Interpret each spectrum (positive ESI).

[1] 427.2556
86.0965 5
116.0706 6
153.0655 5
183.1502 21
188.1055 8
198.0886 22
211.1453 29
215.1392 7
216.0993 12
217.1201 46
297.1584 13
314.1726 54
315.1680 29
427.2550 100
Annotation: Likely formula C20H34N4O6 ([M+H]+, ion C20H35N4O6+). Retention 2.0 min.
Structure candidates for C20H34N4O6 [M+H]+, most likely first: CCC(C)C(N)C(=O)N1CCCC1C(=O)N1CCCC1C(=O)NC(C(=O)O)C(C)O (in silico): 0.08 | CC(C)CC(N)C(=O)N1CCCC1C(=O)N1CCCC1C(=O)NC(C(=O)O)C(C)O (in silico): 0.06 | other: 0.86
Annotated peaks: 86.0965: C5H12N+ | 116.0706: C5H10NO2+ | 153.0655: C7H9N2O2+ | 183.1502: C10H19N2O+ | 198.0886: C8H12N3O3+ | 211.1453: C11H19N2O2+ | 215.1392: C10H19N2O3+ | 216.0993: C8H14N3O4+ | 217.1201: C9H17N2O4+

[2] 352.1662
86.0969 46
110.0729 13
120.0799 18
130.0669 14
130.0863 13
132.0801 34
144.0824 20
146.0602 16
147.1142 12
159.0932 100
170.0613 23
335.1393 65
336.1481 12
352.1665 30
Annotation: Tentative: Trp-Phe (C20H21N3O3, [M+H]+), NC(Cc1c[nH]c2ccccc12)C(=O)NC(Cc1ccccc1)C(=O)O, or a close isomer. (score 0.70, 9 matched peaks). Retention 3.3 min.
Annotated peaks: 120.0799: C8H10N+ | 130.0669: C9H8N+ | 132.0801: C9H10N+ | 144.0824: C10H10N+ | 146.0602: C9H8NO+ | 159.0932: C10H11N2+ | 170.0613: C11H8NO+ | 335.1393: C20H19N2O3+ (NH3 lost) | 352.1665: precursor

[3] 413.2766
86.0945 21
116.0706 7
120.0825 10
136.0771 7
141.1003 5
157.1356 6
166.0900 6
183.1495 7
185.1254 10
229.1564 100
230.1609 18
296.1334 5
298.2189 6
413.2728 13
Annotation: Likely formula C20H36N4O5 ([M+H]+, ion C20H37N4O5+). Retention 3.1 min.
Annotated peaks: 116.0706: C5H10NO2+ | 120.0825: C8H10N+ | 136.0771: C8H10NO+ | 157.1356: C8H17N2O+ | 183.1495: C10H19N2O+ | 229.1564: C11H21N2O3+ | 413.2728: precursor

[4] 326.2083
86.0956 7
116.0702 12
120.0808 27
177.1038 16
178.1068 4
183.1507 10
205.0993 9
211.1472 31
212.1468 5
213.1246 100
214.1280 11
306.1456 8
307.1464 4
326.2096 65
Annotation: Likely formula C16H27N3O4 ([M+H]+, ion C16H28N3O4+). Retention 2.0 min.
Structure candidates for C16H27N3O4 [M+H]+, most likely first: Ile-Pro-Pro, CCC(C)C(N)C(=O)N1CCCC1C(=O)N1CCCC1C(=O)O: 0.44 | Leu-Pro-Pro, CC(C)CC(N)C(=O)N1CCCC1C(=O)N1CCCC1C(=O)O: 0.26 | other: 0.30
Annotated peaks: 86.0956: C5H12N+ | 116.0702: C5H10NO2+ | 120.0808: C8H10N+ | 177.1038: C10H13N2O+ | 183.1507: C10H19N2O+ | 211.1472: C11H19N2O2+ | 213.1246: C10H17N2O3+ | 326.2096: precursor

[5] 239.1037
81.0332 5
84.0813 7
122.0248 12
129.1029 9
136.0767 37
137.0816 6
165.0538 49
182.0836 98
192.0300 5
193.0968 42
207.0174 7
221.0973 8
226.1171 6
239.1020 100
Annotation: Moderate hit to Gly-Tyr, NCC(=O)NC(Cc1ccc(O)cc1)C(=O)O; C11H14N2O4 as [M+H]+. The formula is firmer than the structure. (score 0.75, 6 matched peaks). Retention 1.0 min.
Annotated peaks: 136.0767: C8H10NO+ | 165.0538: C9H9O3+ (C2H6N2O lost) | 182.0836: C9H12NO3+ (C2H3NO lost) | 193.0968: C10H13N2O2+ (CH2O2 lost) | 239.1020: precursor

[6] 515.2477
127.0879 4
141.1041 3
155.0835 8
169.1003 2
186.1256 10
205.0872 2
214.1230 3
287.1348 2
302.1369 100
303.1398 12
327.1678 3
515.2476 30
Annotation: Likely formula C21H34N6O9 ([M+H]+, ion C21H35N6O9+). Retention 2.0 min.
Structure candidates for C21H34N6O9 [M+H]+, most likely first: CC(C)C(NC(=O)C(N)CC(N)=O)C(=O)N1CCCC1C(=O)NCC(=O)NC(CCC(=O)O)C(=O)O (in silico): 0.21 | other: 0.79
Annotated peaks: 155.0835: C7H11N2O2+ | 515.2476: precursor

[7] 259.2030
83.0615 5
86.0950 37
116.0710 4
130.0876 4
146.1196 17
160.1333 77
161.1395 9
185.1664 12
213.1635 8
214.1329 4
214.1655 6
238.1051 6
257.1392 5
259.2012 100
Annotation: Likely formula C13H26N2O3 ([M+H]+, ion C13H27N2O3+). Likely class: Carboxylic acids and derivatives. Retention 3.3 min.
Annotated peaks: 83.0615: C4H7N2+ | 86.0950: C5H12N+ | 116.0710: C5H10NO2+ | 130.0876: C6H12NO2+ | 146.1196: C7H16NO2+ | 160.1333: C8H18NO2+ (C5H9NO lost) | 185.1664: C10H21N2O+ (C3H6O2 lost) | 259.2012: precursor

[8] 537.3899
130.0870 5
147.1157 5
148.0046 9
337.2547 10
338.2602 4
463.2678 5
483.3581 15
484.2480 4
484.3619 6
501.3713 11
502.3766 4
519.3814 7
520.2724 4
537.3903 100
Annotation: Level 3: C30H52N2O6 | [M+H]+ | Lys-CA or isomer | CC(CCC(=O)NC(CCCCN)C(=O)O)C1CCC2C3C(O)CC4CC(O)CCC4(C)C3CC(O)C12C. Retention 4.5 min.
Annotated peaks: 130.0870: C6H12NO2+ | 147.1157: C11H15+ | 483.3581: C30H47N2O3+ (3 H2O lost) | 501.3713: C30H49N2O4+ (2 H2O lost) | 519.3814: C30H51N2O5+ (H2O lost) | 537.3903: precursor

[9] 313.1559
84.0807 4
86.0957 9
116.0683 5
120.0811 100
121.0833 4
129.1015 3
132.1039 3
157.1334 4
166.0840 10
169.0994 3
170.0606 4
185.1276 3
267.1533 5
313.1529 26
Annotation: [M+H]+ of C18H20N2O3: Phe-Phe, NC(Cc1ccccc1)C(=O)NC(Cc1ccccc1)C(=O)O, or an isomer much like it. Retention 2.9 min.
Structure candidates for C18H20N2O3 [M+H]+, most likely first: Phe-Phe, NC(Cc1ccccc1)C(=O)NC(Cc1ccccc1)C(=O)O: 0.91 | other: 0.09
Annotated peaks: 84.0807: C5H10N+ | 86.0957: C5H12N+ | 120.0811: C8H10N+ | 313.1529: precursor

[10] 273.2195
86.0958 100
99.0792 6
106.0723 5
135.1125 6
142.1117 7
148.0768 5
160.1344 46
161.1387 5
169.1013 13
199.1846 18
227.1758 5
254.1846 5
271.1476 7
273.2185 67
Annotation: Likely formula C14H28N2O3 ([M+H]+, ion C14H29N2O3+). Retention 3.9 min.
Annotated peaks: 86.0958: C5H12N+ | 99.0792: C6H11O+ | 135.1125: C5H15N2O2+ | 148.0768: C9H10NO+ | 160.1344: C8H18NO2+ | 227.1758: C12H23N2O2+ (C2H6O lost) | 273.2185: precursor

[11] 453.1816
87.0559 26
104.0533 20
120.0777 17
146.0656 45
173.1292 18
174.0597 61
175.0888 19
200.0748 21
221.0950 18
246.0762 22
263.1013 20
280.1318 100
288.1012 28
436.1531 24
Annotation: Likely formula C20H28N4O6S ([M+H]+, ion C20H29N4O6S+). Retention 3.4 min.
Structure candidates for C20H28N4O6S [M+H]+, most likely first: CSCCC(NC(C)=O)C(=O)NC(CC(N)=O)C(=O)NC(Cc1ccccc1)C(=O)O (in silico): 0.22 | other: 0.78
Annotated peaks: 87.0559: C3H7N2O+ | 104.0533: C4H10NS+ | 120.0777: C3H10N3O2+ | 146.0656: C6H12NOS+ | 173.1292: C8H17N2O2+ | 174.0597: C7H12NO2S+ | 200.0748: C9H14NO2S+ | 436.1531: C20H26N3O6S+ (NH3 lost)

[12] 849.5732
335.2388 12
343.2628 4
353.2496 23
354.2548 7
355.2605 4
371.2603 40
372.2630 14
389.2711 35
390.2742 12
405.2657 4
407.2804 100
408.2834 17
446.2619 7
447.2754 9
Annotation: Tentative composition C48H81O12+. Likely class: Steroids and steroid derivatives. Retention 4.9 min.
Annotated peaks: 335.2388: C24H31O+ | 353.2496: C24H33O2+ | 355.2605: C24H35O2+ | 371.2603: C24H35O3+ | 389.2711: C24H37O4+ | 405.2657: C24H37O5+ | 407.2804: C24H39O5+ | 447.2754: C26H39O6+

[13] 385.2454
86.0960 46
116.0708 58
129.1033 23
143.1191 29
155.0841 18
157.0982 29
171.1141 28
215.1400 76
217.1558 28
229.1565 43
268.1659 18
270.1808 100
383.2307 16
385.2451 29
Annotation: Likely formula C18H32N4O5 ([M+H]+, ion C18H33N4O5+). Retention 2.7 min.
Annotated peaks: 86.0960: C5H12N+ | 116.0708: C5H10NO2+ | 129.1033: C6H13N2O+ | 143.1191: C7H15N2O+ | 157.0982: C7H13N2O2+ | 171.1141: C8H15N2O2+ | 215.1400: C10H19N2O3+ | 217.1558: C10H21N2O3+ | 229.1565: C11H21N2O3+ | 268.1659: C13H22N3O3+ | 270.1808: C13H24N3O3+ | 385.2451: precursor

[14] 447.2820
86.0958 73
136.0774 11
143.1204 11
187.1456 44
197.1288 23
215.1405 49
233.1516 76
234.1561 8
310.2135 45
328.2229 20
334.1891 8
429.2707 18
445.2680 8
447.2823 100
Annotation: Likely formula C20H38N4O7 ([M+H]+, ion C20H39N4O7+). Retention 2.5 min.
Annotated peaks: 86.0958: C5H12N+ | 136.0774: C8H10NO+ | 187.1456: C9H19N2O2+ | 197.1288: C10H17N2O2+ | 215.1405: C10H19N2O3+ | 233.1516: C10H21N2O4+ | 310.2135: C16H28N3O3+ | 328.2229: C16H30N3O4+ | 334.1891: C15H28NO7+ | 429.2707: C20H37N4O6+ (H2O lost) | 447.2823: precursor

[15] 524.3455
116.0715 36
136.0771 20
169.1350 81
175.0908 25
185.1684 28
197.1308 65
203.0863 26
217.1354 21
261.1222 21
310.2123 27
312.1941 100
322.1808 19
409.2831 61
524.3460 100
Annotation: Likely formula C26H45N5O6 ([M+H]+, ion C26H46N5O6+). Retention 3.2 min.
Structure candidates for C26H45N5O6 [M+H]+, most likely first: CC(C)CC(NC(=O)C(N)C(C)C)C(=O)N1CCCC1C(=O)NC(C(=O)N1CCCC1C(=O)O)C(C)C: 0.09 | CCC(C)C(NC(=O)C(N)C(C)C)C(=O)N1CCCC1C(=O)NC(C(=O)N1CCCC1C(=O)O)C(C)C (in silico): 0.03 | other: 0.88
Annotated peaks: 116.0715: C5H10NO2+ | 136.0771: C8H10NO+ | 169.1350: C9H17N2O+ | 203.0863: C16H11+ | 217.1354: C13H17N2O+ | 312.1941: C15H26N3O4+ | 322.1808: C16H24N3O4+ | 409.2831: C21H37N4O4+ | 524.3460: precursor

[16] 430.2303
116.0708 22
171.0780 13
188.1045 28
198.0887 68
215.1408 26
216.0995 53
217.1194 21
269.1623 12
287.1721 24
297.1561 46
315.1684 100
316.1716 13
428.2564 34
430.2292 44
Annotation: Likely formula C18H31N5O7 ([M+H]+, ion C18H32N5O7+). Retention 2.0 min.
Annotated peaks: 116.0708: C5H10NO2+ | 171.0780: C7H11N2O3+ | 188.1045: C7H14N3O3+ | 198.0887: C8H12N3O3+ | 215.1408: C10H19N2O3+ | 216.0995: C8H14N3O4+ | 217.1194: C9H17N2O4+ | 287.1721: C12H23N4O4+ | 297.1561: C13H21N4O4+ | 315.1684: C13H23N4O5+ | 430.2292: precursor

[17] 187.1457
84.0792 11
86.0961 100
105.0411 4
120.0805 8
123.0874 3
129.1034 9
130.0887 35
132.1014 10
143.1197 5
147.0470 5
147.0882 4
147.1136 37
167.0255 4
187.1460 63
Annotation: Composition C9H19N2O2+; not identified further. Retention 1.8 min.
Annotated peaks: 84.0792: C5H10N+ | 86.0961: C5H12N+ | 120.0805: C8H10N+ (CH9NO2 lost) | 129.1034: C6H13N2O+ (C3H6O lost) | 132.1014: C6H14NO2+ (C3H5N lost) | 143.1197: C7H15N2O+ (C2H4O lost) | 147.1136: C6H15N2O2+ (C3H4 lost) | 187.1460: precursor

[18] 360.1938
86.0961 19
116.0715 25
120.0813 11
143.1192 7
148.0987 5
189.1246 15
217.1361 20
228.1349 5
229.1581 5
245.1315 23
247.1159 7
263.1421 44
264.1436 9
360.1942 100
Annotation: Likely formula C19H25N3O4 ([M+H]+, ion C19H26N3O4+). Retention 2.5 min.
Structure candidates for C19H25N3O4 [M+H]+, most likely first: Pro-Phe-Pro, O=C(NC(Cc1ccccc1)C(=O)N1CCCC1C(=O)O)C1CCCN1: 0.45 | other: 0.55
Annotated peaks: 86.0961: C5H12N+ | 116.0715: C5H10NO2+ | 120.0813: C8H10N+ | 143.1192: C7H15N2O+ | 148.0987: C6H14NO3+ | 189.1246: C8H17N2O3+ | 217.1361: C13H17N2O+ | 228.1349: C10H18N3O3+ | 245.1315: C14H17N2O2+ | 360.1942: precursor

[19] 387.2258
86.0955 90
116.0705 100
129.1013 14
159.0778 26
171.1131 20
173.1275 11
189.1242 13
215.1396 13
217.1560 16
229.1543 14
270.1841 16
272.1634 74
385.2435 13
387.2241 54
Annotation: Likely formula C17H30N4O6 ([M+H]+, ion C17H31N4O6+). Retention 2.4 min.
Annotated peaks: 86.0955: C5H12N+ | 116.0705: C5H10NO2+ | 129.1013: C6H13N2O+ | 159.0778: C6H11N2O3+ | 171.1131: C8H15N2O2+ | 173.1275: C8H17N2O2+ | 189.1242: C8H17N2O3+ | 215.1396: C10H19N2O3+ | 217.1560: C10H21N2O3+ | 229.1543: C11H21N2O3+ | 270.1841: C13H24N3O3+ | 272.1634: C12H22N3O4+ | 387.2241: precursor

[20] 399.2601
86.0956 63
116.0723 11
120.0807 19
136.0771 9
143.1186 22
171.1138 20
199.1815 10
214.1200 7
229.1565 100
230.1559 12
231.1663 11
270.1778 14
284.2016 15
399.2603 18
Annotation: Likely formula C19H34N4O5 ([M+H]+, ion C19H35N4O5+). Retention 3.1 min.
Annotated peaks: 86.0956: C5H12N+ | 116.0723: C5H10NO2+ | 120.0807: C8H10N+ | 136.0771: C8H10NO+ | 143.1186: C7H15N2O+ | 171.1138: C8H15N2O2+ | 199.1815: C11H23N2O+ | 214.1200: C9H16N3O3+ | 229.1565: C11H21N2O3+ | 399.2603: precursor

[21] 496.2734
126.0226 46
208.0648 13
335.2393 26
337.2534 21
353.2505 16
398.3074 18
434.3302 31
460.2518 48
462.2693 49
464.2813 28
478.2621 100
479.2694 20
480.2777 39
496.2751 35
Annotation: Composition C26H42NO6S+; not identified further. Retention 4.5 min.
Annotated peaks: 126.0226: C2H8NO3S+ | 208.0648: C7H14NO4S+ | 398.3074: C26H40NO2+ (H2O4S lost) | 460.2518: C26H38NO4S+ (2 H2O lost) | 478.2621: C26H40NO5S+ (H2O lost) | 496.2751: precursor

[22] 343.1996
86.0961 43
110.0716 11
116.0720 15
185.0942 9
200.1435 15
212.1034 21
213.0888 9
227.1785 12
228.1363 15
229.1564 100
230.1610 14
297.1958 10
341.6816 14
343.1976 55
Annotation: Likely formula C15H26N4O5 ([M+H]+, ion C15H27N4O5+). Retention 2.2 min.
Annotated peaks: 86.0961: C5H12N+ | 110.0716: C5H8N3+ | 116.0720: C5H10NO2+ | 185.0942: C8H13N2O3+ | 200.1435: C14H18N+ | 212.1034: C9H14N3O3+ | 213.0888: C9H13N2O4+ | 227.1785: C12H23N2O2+ | 228.1363: C10H18N3O3+ | 229.1564: C11H21N2O3+ | 297.1958: C14H25N4O3+ (CH2O2 lost) | 343.1976: precursor

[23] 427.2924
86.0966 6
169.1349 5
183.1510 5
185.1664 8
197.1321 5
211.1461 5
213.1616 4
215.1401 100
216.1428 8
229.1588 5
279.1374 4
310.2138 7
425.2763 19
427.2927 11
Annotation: Likely formula C21H38N4O5 ([M+H]+, ion C21H39N4O5+). Retention 2.8 min.
Structure candidates for C21H38N4O5 [M+H]+, most likely first: CC(C)CC(NC(=O)C(N)C(C)C)C(=O)N1CCCC1C(=O)NC(C(=O)O)C(C)C: 0.08 | CCC(C)C(NC(=O)C(N)C(C)C)C(=O)N1CCCC1C(=O)NC(C(=O)O)C(C)C (in silico): 0.05 | CC(C)CC(N)C(=O)NC(C(=O)N1CCCC1C(=O)NC(C(=O)O)C(C)C)C(C)C (in silico): 0.04 | CCC(C)C(N)C(=O)NC(C(=O)N1CCCC1C(=O)NC(C(=O)O)C(C)C)C(C)C (in silico): 0.03 | other: 0.80
Annotated peaks: 86.0966: C5H12N+ | 169.1349: C9H17N2O+ | 183.1510: C10H19N2O+ | 185.1664: C10H21N2O+ | 197.1321: C15H17+ | 211.1461: C11H19N2O2+ | 215.1401: C10H19N2O3+ | 229.1588: C16H21O+ | 310.2138: C16H28N3O3+ | 427.2927: precursor

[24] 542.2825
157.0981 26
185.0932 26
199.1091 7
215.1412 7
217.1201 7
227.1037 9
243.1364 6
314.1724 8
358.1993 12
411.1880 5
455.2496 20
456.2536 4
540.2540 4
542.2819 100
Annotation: Likely formula C24H39N5O9 ([M+H]+, ion C24H40N5O9+). Retention 2.5 min.
Structure candidates for C24H39N5O9 [M+H]+, most likely first: CC(C)CC(NC(=O)C(CCC(=O)O)NC(=O)C1CCCN1C(=O)C1CCCN1C(=O)C(N)CO)C(=O)O (in silico): 0.12 | CCC(C)C(NC(=O)C(CCC(=O)O)NC(=O)C1CCCN1C(=O)C1CCCN1C(=O)C(N)CO)C(=O)O (in silico): 0.08 | other: 0.80
Annotated peaks: 157.0981: C7H13N2O2+ | 185.0932: C8H13N2O3+ | 199.1091: C9H15N2O3+ | 217.1201: C9H17N2O4+ | 227.1037: C10H15N2O4+ | 455.2496: C21H35N4O7+ (C3H5NO2 lost) | 542.2819: precursor

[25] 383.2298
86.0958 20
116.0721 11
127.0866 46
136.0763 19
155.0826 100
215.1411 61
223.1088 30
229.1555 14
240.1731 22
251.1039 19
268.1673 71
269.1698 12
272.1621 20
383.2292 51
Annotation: Likely formula C18H30N4O5 ([M+H]+, ion C18H31N4O5+). Retention 2.4 min.
Structure candidates for C18H30N4O5 [M+H]+, most likely first: CCC(C)C(NC(=O)C1CCCN1C(=O)CN)C(=O)N1CCCC1C(=O)O: 0.21 | CC(C)CC(NC(=O)C1CCCN1C(=O)CN)C(=O)N1CCCC1C(=O)O (in silico): 0.08 | other: 0.71
Annotated peaks: 86.0958: C5H12N+ | 116.0721: C5H10NO2+ | 127.0866: C6H11N2O+ | 136.0763: C8H10NO+ | 155.0826: C7H11N2O2+ | 215.1411: C10H19N2O3+ | 223.1088: C11H15N2O3+ | 229.1555: C11H21N2O3+ | 251.1039: C12H15N2O4+ | 268.1673: C13H22N3O3+ | 272.1621: C12H22N3O4+ | 383.2292: precursor

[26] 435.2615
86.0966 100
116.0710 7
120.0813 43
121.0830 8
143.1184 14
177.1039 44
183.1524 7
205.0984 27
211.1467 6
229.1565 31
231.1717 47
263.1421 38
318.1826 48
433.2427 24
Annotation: Likely formula C22H34N4O5 ([M+H]+, ion C22H35N4O5+). Retention 3.5 min.
Structure candidates for C22H34N4O5 [M+H]+, most likely first: CC(C)CC(NC(=O)C(Cc1ccccc1)NC(=O)CN)C(=O)NC(C(=O)O)C(C)C (in silico): 0.07 | CC(C)CC(NC(=O)CNC(=O)C(N)Cc1ccccc1)C(=O)NC(C(=O)O)C(C)C (in silico): 0.03 | other: 0.90
Annotated peaks: 86.0966: C5H12N+ | 116.0710: C5H10NO2+ | 120.0813: C8H10N+ | 143.1184: C7H15N2O+ | 177.1039: C10H13N2O+ | 205.0984: C11H13N2O2+ | 229.1565: C11H21N2O3+ | 231.1717: C11H23N2O3+ | 318.1826: C17H24N3O3+

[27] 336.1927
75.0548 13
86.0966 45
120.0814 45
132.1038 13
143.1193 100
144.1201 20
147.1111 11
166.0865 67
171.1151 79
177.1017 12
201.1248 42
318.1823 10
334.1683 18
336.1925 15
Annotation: Likely formula C17H25N3O4 ([M+H]+, ion C17H26N3O4+). Retention 3.0 min.
Structure candidates for C17H25N3O4 [M+H]+, most likely first: Gly-Leu-Phe, CC(C)CC(NC(=O)CN)C(=O)NC(Cc1ccccc1)C(=O)O: 0.30 | Gly-Ile-Phe, CCC(C)C(NC(=O)CN)C(=O)NC(Cc1ccccc1)C(=O)O: 0.07 | other: 0.63
Annotated peaks: 75.0548: C2H7N2O+ | 86.0966: C5H12N+ | 120.0814: C8H10N+ | 132.1038: C6H14NO2+ | 143.1193: C7H15N2O+ | 166.0865: C9H12NO2+ | 171.1151: C8H15N2O2+ | 177.1017: C10H13N2O+ | 201.1248: C9H17N2O3+ | 318.1823: C17H24N3O3+ (H2O lost) | 336.1925: precursor

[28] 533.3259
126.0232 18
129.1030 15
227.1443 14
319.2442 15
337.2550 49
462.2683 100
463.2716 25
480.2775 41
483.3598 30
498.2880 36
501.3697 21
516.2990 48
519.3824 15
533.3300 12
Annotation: [M+NH4]+ of C26H45NO7S. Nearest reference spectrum Taurocholic acid, OC1CC2C(C(O)CC3CC(O)CCC32C)C2CCC(C(C)CCC(=O)NCCS(=O)(=O)O)C12C; the fit is partial, so an isomer is as likely. Retention 4.6 min.
Annotated peaks: 126.0232: C2H8NO3S+ | 227.1443: C16H19O+ | 462.2683: C26H40NO4S+ (H9NO3 lost) | 480.2775: C26H42NO5S+ (2 H2O + NH3 lost) | 498.2880: C26H44NO6S+ (H2O + NH3 lost) | 516.2990: C26H46NO7S+ (NH3 lost) | 533.3300: precursor

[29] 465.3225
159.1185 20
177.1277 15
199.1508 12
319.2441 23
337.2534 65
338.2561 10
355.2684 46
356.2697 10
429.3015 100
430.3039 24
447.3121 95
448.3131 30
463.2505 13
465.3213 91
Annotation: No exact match. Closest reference: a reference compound, CC(CCC(=O)OCCCO)C1CCC2C3C(=O)CC4CC(O)CCC4(C)C3CCC12C ([M+H]+ 449.3262), shifted by +15.9949 (+O). That gives C27H44O6 ([M+H]+). Treat the relationship as a lead only. Retention 5.0 min.
Annotated peaks: 159.1185: C12H15+ | 177.1277: C12H17O+ | 199.1508: C15H19+ | 319.2441: C24H31+ | 337.2534: C24H33O+ | 355.2684: C24H35O2+ | 429.3015: C27H41O4+ (2 H2O lost) | 447.3121: C27H43O5+ (H2O lost) | 465.3213: precursor

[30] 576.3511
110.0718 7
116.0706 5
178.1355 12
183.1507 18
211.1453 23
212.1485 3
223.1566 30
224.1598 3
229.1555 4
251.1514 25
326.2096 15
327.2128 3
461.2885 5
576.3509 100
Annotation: Likely formula C28H45N7O6 ([M+H]+, ion C28H46N7O6+). Retention 3.1 min.
Structure candidates for C28H45N7O6 [M+H]+, most likely first: CC(C)CC(NC(=O)C1CCCN1C(=O)C(CC(C)C)NC(=O)C(N)Cc1cnc[nH]1)C(=O)N1CCCC1C(=O)O: 0.13 | CCC(C)C(NC(=O)C1CCCN1C(=O)C(NC(=O)C(N)Cc1cnc[nH]1)C(C)CC)C(=O)N1CCCC1C(=O)O (in silico): 0.04 | CCC(C)C(NC(=O)C(N)Cc1cnc[nH]1)C(=O)N1CCCC1C(=O)NC(CC(C)C)C(=O)N1CCCC1C(=O)O (in silico): 0.03 | other: 0.80
Annotated peaks: 110.0718: C5H8N3+ | 116.0706: C5H10NO2+ | 178.1355: C10H16N3+ | 183.1507: C10H19N2O+ | 211.1453: C11H19N2O2+ | 229.1555: C11H21N2O3+ | 576.3509: precursor

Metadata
Species: Mus musculus
Instrument: maXis
Run details: antibiotics: none; extract: ethanol-water (9:1); health: SI, NASH, obese; material: feces; treatment: high-fat diet; time: 11 months; strain: C57Bl/6; method: reverse phase C18, ESI positive, maXis Impact HD
Study: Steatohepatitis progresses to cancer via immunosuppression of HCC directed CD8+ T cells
